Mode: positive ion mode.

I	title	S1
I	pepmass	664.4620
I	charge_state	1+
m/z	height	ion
89.0600	211	C4H9O2+
121.0615	40
133.0853	169	C6H13O3+
134.0881	29
147.0797	39	C10H11O+
165.0911	69	C10H13O2+
191.1081	37
233.1910	232	C16H25O+
277.2185	131
278.2178	38
647.4349	182	C34H63O11+ loss of NH3
648.4360	84
649.4352	65
664.4613	1000	C34H66NO11+ precursor
-> Composition C34H66NO11+; not identified further. Eluted at 8.7 min.

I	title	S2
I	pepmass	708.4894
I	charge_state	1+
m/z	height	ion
89.0586	76	C4H9O2+
133.0843	139	C6H13O3+
147.0792	40	C10H11O+
233.1909	240	C16H25O+
234.1900	67
277.2176	143	C18H29O2+
475.2141	58
535.2333	64
548.2554	40
608.2695	217
609.2693	133
691.4605	160	C36H67O12+ loss of NH3
692.4653	82
708.4883	1000	C36H70NO12+ precursor
-> Ion C36H70NO12+, likely [M+NH4]+ of C36H66O12; structure open. Eluted at 9.2 min.
Chance of each structure for C36H66O12 [M+NH4]+: 0.18 Octoxynol-11, CC(C)(C)CC(C)(C)c1ccc(OCCOCCOCCOCCOCCOCCOCCOCCOCCOCCOCCO)cc1 | 0.18 CCCCCCCCc1ccc(OCCOCCOCCOCCOCCOCCOCCOCCOCCOCCOCCO)cc1 | 0.64 other

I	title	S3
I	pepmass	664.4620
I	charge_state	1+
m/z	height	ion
89.0592	36	C4H9O2+
121.0643	82	C8H9O+
133.0837	89
147.0806	68	C10H11O+
165.0900	55	C10H13O2+
177.1086	45
233.1892	131	C16H25O+
234.1960	35
277.2162	129	C18H29O2+
278.2187	38
647.4363	161	C34H63O11+ loss of NH3
648.4357	101	C33H62NO11+ loss of CH4
649.4535	38
664.4603	1000	C34H66NO11+ precursor
-> Composition C34H66NO11+; not identified further. Eluted at 9.7 min.

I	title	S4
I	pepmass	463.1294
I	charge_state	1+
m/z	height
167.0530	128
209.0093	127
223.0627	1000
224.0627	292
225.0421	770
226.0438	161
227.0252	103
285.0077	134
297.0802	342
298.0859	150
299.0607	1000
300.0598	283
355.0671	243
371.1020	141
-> Composition C23H22F3N2O3S+; not identified further. Eluted at 9.2 min.

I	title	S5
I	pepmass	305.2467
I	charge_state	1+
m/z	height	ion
93.0706	158	C7H9+
107.0882	98
109.0980	160
121.0999	378	C9H13+
133.1000	80	C10H13+
135.1151	330	C10H15+
136.1188	78
148.1215	81
149.1313	278	C11H17+
161.1319	98	C12H17+
199.1494	91
259.2030	114	C18H27O+ loss of C2H6O
260.2068	144
305.2443	1000	C20H33O2+ precursor
-> Composition C20H33O2+; not identified further. Eluted at 8.8 min.

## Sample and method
Source: Citrus sinensis
Mass spectrometer: maXis 4G
Material: leaf
Extract: ethanol (100%)
Title: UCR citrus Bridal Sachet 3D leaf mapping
